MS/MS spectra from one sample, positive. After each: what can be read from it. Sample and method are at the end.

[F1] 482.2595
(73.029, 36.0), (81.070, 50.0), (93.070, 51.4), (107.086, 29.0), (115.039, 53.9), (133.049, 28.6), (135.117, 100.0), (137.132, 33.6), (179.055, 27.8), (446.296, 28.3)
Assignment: Ion C21H40NO11+, likely [M+NH4]+ of C21H36O11; structure open. RT = 250 s.
Peak formulas, by exact mass: 73.029 = C3H5O2+; 81.070 = C6H9+; 93.070 = C7H9+; 107.086 = C8H11+; 115.039 = C5H7O3+; 133.049 = C5H9O4+; 135.117 = C10H15+; 137.132 = C10H17+; 179.055 = C6H11O6+

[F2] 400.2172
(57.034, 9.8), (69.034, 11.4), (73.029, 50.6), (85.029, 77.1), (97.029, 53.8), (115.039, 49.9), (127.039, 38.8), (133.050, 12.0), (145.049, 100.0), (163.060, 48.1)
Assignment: Ion C16H34NO10+, likely [M+NH4]+ of C16H30O10; structure open. Likely class: Fatty Acyls. RT = 231 s.
Ranked candidates for C16H30O10 [M+NH4]+: CC(C)CCOC1OC(COC2OCC(O)C(O)C2O)C(O)C(O)C1O 10%; CCCCCOC1OC(COC2OCC(O)C(O)C2O)C(O)C(O)C1O (in silico) 8%; something else 82%
Peak formulas, by exact mass: 57.034 = C3H5O+; 69.034 = C4H5O+; 73.029 = C3H5O2+; 85.029 = C4H5O2+; 97.029 = C5H5O2+; 115.039 = C5H7O3+; 127.039 = C6H7O3+; 133.050 = C5H9O4+; 145.049 = C6H9O4+; 163.060 = C6H11O5+

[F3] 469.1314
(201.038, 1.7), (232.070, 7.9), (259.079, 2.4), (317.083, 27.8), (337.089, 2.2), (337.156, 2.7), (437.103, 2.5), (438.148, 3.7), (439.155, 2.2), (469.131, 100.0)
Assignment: Ion C19H26NaO12+, likely [M+Na]+ of C19H26O12; structure open. RT = 230 s.
Peak formulas, by exact mass: 232.070 = C11H13NaO4+•; 259.079 = C9H16NaO7+; 317.083 = C11H18NaO9+ (loss of C8H8O3); 337.089 = C14H18NaO8+ (loss of C5H8O4); 469.131 = C19H26NaO12+ precursor

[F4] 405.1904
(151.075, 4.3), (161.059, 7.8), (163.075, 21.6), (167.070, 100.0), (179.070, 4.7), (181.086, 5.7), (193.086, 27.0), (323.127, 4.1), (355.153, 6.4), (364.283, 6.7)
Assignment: Composition C22H29O7+; not identified further. RT = 258 s.
Peak formulas, by exact mass: 151.075 = C9H11O2+; 161.059 = C10H9O2+; 163.075 = C10H11O2+; 167.070 = C9H11O3+; 179.070 = C10H11O3+; 181.086 = C10H13O3+; 193.086 = C11H13O3+; 323.127 = C20H19O4+ (loss of C2H10O3); 355.153 = C21H23O5+ (loss of CH6O2)

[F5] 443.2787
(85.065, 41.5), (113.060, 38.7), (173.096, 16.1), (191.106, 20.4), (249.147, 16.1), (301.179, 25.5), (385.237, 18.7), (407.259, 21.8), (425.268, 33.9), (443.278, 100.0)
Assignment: Composition C27H39O5+; not identified further. Likely class: Steroids and steroid derivatives. RT = 239 s.
Peak formulas, by exact mass: 85.065 = C5H9O+; 113.060 = C6H9O2+; 173.096 = C12H13O+; 191.106 = C12H15O2+; 385.237 = C24H33O4+ (loss of C3H6O); 407.259 = C27H35O3+ (loss of 2 H2O); 425.268 = C27H37O4+ (loss of H2O); 443.278 = C27H39O5+ precursor

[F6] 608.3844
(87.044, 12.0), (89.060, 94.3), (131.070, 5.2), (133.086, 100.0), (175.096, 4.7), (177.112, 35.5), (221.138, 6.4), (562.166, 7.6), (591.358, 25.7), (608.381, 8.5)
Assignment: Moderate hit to HO-PEG13-OH, OCCOCCOCCOCCOCCOCCOCCOCCOCCOCCOCCOCCOCCO; C26H54O14 as [M+NH4]+. The formula is firmer than the structure. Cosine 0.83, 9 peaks. RT = 258 s.
Peak formulas, by exact mass: 87.044 = C4H7O2+; 89.060 = C4H9O2+; 133.086 = C6H13O3+; 177.112 = C8H17O4+; 221.138 = C10H21O5+; 608.381 = C26H58NO14+ precursor

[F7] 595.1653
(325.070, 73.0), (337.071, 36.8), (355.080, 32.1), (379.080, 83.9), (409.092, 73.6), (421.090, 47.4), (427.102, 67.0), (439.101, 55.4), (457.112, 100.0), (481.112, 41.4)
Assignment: [M+H]+ of Vicenin 2 (C27H30O15); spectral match. O=c1cc(-c2ccc(O)cc2)oc2c(C3OC(CO)C(O)C(O)C3O)c(O)c(C3OC(CO)C(O)C(O)C3O)c(O)c12. Class: Phenylpropanoids and polyketides > Flavonoids. RT = 228 s.
Peak formulas, by exact mass: 325.070 = C18H13O6+; 337.071 = C19H13O6+; 427.102 = C22H19O9+ (loss of C5H12O6); 457.112 = C23H21O10+ (loss of C4H10O5); 481.112 = C25H21O10+ (loss of C2H10O5)

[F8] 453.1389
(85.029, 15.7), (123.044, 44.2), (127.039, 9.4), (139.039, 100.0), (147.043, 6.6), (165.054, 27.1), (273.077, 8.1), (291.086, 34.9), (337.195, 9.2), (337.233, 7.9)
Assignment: Ion C21H25O11+, likely [M+H]+ of C21H24O11; structure open. Likely class: Flavonoids. RT = 124 s.
Ranked candidates for C21H24O11 [M+H]+: Catechin 7-O-glucopyranoside, OCC1OC(Oc2cc(O)c3c(c2)OC(c2ccc(O)c(O)c2)C(O)C3)C(O)C(O)C1O 50%; Catechin-5-O-glucoside, OCC1OC(Oc2cc(O)cc3c2CC(O)C(c2ccc(O)c(O)c2)O3)C(O)C(O)C1O 17%; Catechin 4'-O-glucopyranoside, OCC1OC(Oc2ccc(C3Oc4cc(O)cc(O)c4CC3O)cc2O)C(O)C(O)C1O 7%; Catechin 3'-glucoside, OCC1OC(Oc2cc(C3Oc4cc(O)cc(O)c4CC3O)ccc2O)C(O)C(O)C1O 5%; something else 21%
Peak formulas, by exact mass: 85.029 = C4H5O2+; 123.044 = C7H7O2+; 127.039 = C6H7O3+; 139.039 = C7H7O3+; 147.043 = C9H7O2+; 165.054 = C9H9O3+; 291.086 = C15H15O6+ (loss of C6H10O5)

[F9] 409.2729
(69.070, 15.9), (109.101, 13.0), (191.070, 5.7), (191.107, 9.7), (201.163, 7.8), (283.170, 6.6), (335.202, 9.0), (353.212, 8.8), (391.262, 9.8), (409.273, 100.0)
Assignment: Composition C27H37O3+; not identified further. RT = 264 s.
Peak formulas, by exact mass: 69.070 = C5H9+; 109.101 = C8H13+; 191.070 = C11H11O3+; 191.107 = C12H15O2+; 201.163 = C15H21+; 283.170 = C19H23O2+ (loss of C8H14O); 353.212 = C23H29O3+ (loss of C4H8); 391.262 = C27H35O2+ (loss of H2O); 409.273 = C27H37O3+ precursor

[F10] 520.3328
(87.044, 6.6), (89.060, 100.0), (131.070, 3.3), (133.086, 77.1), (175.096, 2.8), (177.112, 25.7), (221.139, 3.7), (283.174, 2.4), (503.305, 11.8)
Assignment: [M+NH4]+ of undecaethylene glycol (C22H46O12); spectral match. OCCOCCOCCOCCOCCOCCOCCOCCOCCOCCOCCO. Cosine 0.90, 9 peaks. RT = 248 s.
Peak formulas, by exact mass: 87.044 = C4H7O2+; 89.060 = C4H9O2+ from *CCOCCO; 131.070 = C6H11O3+; 133.086 = C6H13O3+ from *CCOCCOCCO; 175.096 = C8H15O4+; 177.112 = C8H17O4+ from *CCOCCOCCOCCO; 221.139 = C10H21O5+ from *CCOCCOCCOCCOCCO; 503.305 = C22H47O12+ (loss of NH3)

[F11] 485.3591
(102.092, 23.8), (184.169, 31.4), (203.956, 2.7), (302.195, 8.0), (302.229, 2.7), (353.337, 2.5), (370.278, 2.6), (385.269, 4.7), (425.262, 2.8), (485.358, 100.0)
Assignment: Ion C26H49N2O6+, likely [M+H]+ of C26H48N2O6; structure open. RT = 116 s.
Ranked candidates for C26H48N2O6 [M+H]+: CC1(C)CC(OC(=O)CCC(=O)OC2CC(C)(C)N(CCO)C(C)(C)C2)CC(C)(C)N1CCO 49%; CCON1C(C)(C)CC(OC(=O)CCC(=O)OC2CC(C)(C)N(OCC)C(C)(C)C2)CC1(C)C 5%; something else 46%
Peak formulas, by exact mass: 102.092 = C5H12NO+; 184.169 = C11H22NO+; 302.195 = C15H28NO5+ (loss of C11H21NO); 385.269 = C20H37N2O5+ (loss of C6H12O); 485.358 = C26H49N2O6+ precursor

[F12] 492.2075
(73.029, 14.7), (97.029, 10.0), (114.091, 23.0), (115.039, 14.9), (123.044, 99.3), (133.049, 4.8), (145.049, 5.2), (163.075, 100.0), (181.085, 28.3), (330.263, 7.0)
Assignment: Composition C21H34NO12+; not identified further. Likely class: Organooxygen compounds. RT = 233 s.
Peak formulas, by exact mass: 73.029 = C3H5O2+; 97.029 = C5H5O2+; 115.039 = C5H7O3+; 123.044 = C7H7O2+; 133.049 = C5H9O4+; 145.049 = C6H9O4+; 163.075 = C10H11O2+; 181.085 = C10H13O3+

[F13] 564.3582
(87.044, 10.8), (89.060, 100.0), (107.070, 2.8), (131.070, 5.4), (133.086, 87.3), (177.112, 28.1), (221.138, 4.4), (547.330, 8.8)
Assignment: C24H50O13, seen as [M+NH4]+. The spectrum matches dodecaethylene glycol, OCCOCCOCCOCCOCCOCCOCCOCCOCCOCCOCCOCCO (MSI level 2). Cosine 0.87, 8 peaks. RT = 254 s.
Peak formulas, by exact mass: 87.044 = C4H7O2+; 89.060 = C4H9O2+ from *CCOCCO; 131.070 = C6H11O3+; 133.086 = C6H13O3+ from *CCOCCOCCO; 177.112 = C8H17O4+ from *CCOCCOCCOCCO; 221.138 = C10H21O5+ from *CCOCCOCCOCCOCCO

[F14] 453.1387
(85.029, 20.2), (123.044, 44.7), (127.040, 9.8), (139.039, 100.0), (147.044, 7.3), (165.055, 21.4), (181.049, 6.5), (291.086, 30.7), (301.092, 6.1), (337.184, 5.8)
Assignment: Ion C21H25O11+, likely [M+H]+ of C21H24O11; structure open. Likely class: Flavonoids. RT = 202 s.
Ranked candidates for C21H24O11 [M+H]+: Catechin 7-O-glucopyranoside, OCC1OC(Oc2cc(O)c3c(c2)OC(c2ccc(O)c(O)c2)C(O)C3)C(O)C(O)C1O 50%; Catechin-5-O-glucoside, OCC1OC(Oc2cc(O)cc3c2CC(O)C(c2ccc(O)c(O)c2)O3)C(O)C(O)C1O 17%; Catechin 4'-O-glucopyranoside, OCC1OC(Oc2ccc(C3Oc4cc(O)cc(O)c4CC3O)cc2O)C(O)C(O)C1O 7%; Catechin 3'-glucoside, OCC1OC(Oc2cc(C3Oc4cc(O)cc(O)c4CC3O)ccc2O)C(O)C(O)C1O 5%; something else 21%
Peak formulas, by exact mass: 85.029 = C4H5O2+; 123.044 = C7H7O2+; 127.040 = C6H7O3+; 139.039 = C7H7O3+; 147.044 = C9H7O2+; 165.055 = C9H9O3+; 181.049 = C9H9O4+; 291.086 = C15H15O6+ (loss of C6H10O5); 301.092 = C13H17O8+ (loss of C8H8O3)

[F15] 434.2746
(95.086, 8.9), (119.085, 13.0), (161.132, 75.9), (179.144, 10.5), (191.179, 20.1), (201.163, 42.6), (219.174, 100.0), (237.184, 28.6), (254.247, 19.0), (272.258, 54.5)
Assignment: Composition C21H40NO8+; not identified further. Likely class: Prenol lipids. RT = 241 s.
Peak formulas, by exact mass: 95.086 = C7H11+; 119.085 = C9H11+; 161.132 = C12H17+; 179.144 = C12H19O+; 191.179 = C14H23+; 201.163 = C15H21+; 219.174 = C15H23O+; 237.184 = C15H25O2+ (loss of C6H15NO6); 254.247 = C16H32NO+ (loss of C5H8O7); 272.258 = C16H34NO2+ (loss of C5H6O6)

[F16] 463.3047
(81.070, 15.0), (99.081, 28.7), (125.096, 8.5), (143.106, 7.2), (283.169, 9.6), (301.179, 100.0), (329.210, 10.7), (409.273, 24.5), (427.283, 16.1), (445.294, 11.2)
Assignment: Composition C27H43O6+; not identified further. Likely class: Steroids and steroid derivatives. RT = 263 s.
Peak formulas, by exact mass: 81.070 = C6H9+; 99.081 = C6H11O+; 125.096 = C8H13O+; 143.106 = C8H15O2+; 301.179 = C19H25O3+ (loss of C8H18O3); 329.210 = C21H29O3+ (loss of C6H14O3); 409.273 = C27H37O3+ (loss of 3 H2O); 427.283 = C27H39O4+ (loss of 2 H2O); 445.294 = C27H41O5+ (loss of H2O)

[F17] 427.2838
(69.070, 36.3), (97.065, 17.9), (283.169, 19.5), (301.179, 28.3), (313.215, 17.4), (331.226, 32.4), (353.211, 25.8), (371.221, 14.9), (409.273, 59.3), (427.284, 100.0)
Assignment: Composition C27H39O4+; not identified further. Likely class: Steroids and steroid derivatives. Possibly formed in the source. Possibly an in-source product of F16. RT = 264 s.
Peak formulas, by exact mass: 69.070 = C5H9+; 97.065 = C6H9O+; 283.169 = C19H23O2+ (loss of C8H16O2); 301.179 = C19H25O3+ (loss of C8H14O); 313.215 = C21H29O2+ (loss of C6H10O2); 331.226 = C21H31O3+ (loss of C6H8O); 353.211 = C23H29O3+ (loss of C4H10O); 371.221 = C23H31O4+ (loss of C4H8); 409.273 = C27H37O3+ (loss of H2O); 427.284 = C27H39O4+ precursor

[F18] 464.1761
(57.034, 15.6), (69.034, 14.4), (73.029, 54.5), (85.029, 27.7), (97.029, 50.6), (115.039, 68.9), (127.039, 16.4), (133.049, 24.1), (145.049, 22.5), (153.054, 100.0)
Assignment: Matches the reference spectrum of Gaultherin. Formula C19H26O12, ion [M+NH4]+, structure COC(=O)c1ccccc1OC1OC(COC2OCC(O)C(O)C2O)C(O)C(O)C1O. A positional isomer or stereoisomer could give the same spectrum. RT = 243 s.
Peak formulas, by exact mass: 57.034 = C3H5O+; 69.034 = C4H5O+; 73.029 = C3H5O2+; 85.029 = C4H5O2+; 97.029 = C5H5O2+; 115.039 = C5H7O3+; 127.039 = C6H7O3+; 133.049 = C5H9O4+; 145.049 = C6H9O4+; 153.054 = C8H9O3+

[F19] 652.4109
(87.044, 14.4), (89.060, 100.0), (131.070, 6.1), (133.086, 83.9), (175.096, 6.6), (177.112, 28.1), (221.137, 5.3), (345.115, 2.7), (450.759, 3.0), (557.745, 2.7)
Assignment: Level 3: C28H58O15 | [M+NH4]+ | HO-PEG14-OH or isomer | OCCOCCOCCOCCOCCOCCOCCOCCOCCOCCOCCOCCOCCOCCO. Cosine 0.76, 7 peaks. RT = 263 s.
Peak formulas, by exact mass: 87.044 = C4H7O2+; 89.060 = C4H9O2+; 131.070 = C6H11O3+; 133.086 = C6H13O3+; 175.096 = C8H15O4+; 177.112 = C8H17O4+; 221.137 = C10H21O5+

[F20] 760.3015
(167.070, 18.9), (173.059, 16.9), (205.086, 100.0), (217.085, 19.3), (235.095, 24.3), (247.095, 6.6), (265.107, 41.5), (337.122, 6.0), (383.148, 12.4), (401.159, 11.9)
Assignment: Eleutheroside E, C34H46O18, [M+NH4]+, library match (level 2). SMILES COc1cc(C2OCC3C(c4cc(OC)c(OC5OC(CO)C(O)C(O)C5O)c(OC)c4)OCC23)cc(OC)c1OC1OC(CO)C(O)C(O)C1O Stereochemistry is not determined. Compound class: Lignans, neolignans and related compounds > Lignan glycosides. RT = 240 s.
Peak formulas, by exact mass: 167.070 = C9H11O3+; 173.059 = C11H9O2+; 205.086 = C12H13O3+; 217.085 = C13H13O3+; 235.095 = C13H15O4+; 265.107 = C14H17O5+; 383.148 = C22H23O6+; 401.159 = C22H25O7+

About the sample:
Organism or sample type: Zamioculcas zamiifolia
Acquired on: Orbitrap Fusion
This injection: setting: botanical garden, adult live plants; material: stem
Project: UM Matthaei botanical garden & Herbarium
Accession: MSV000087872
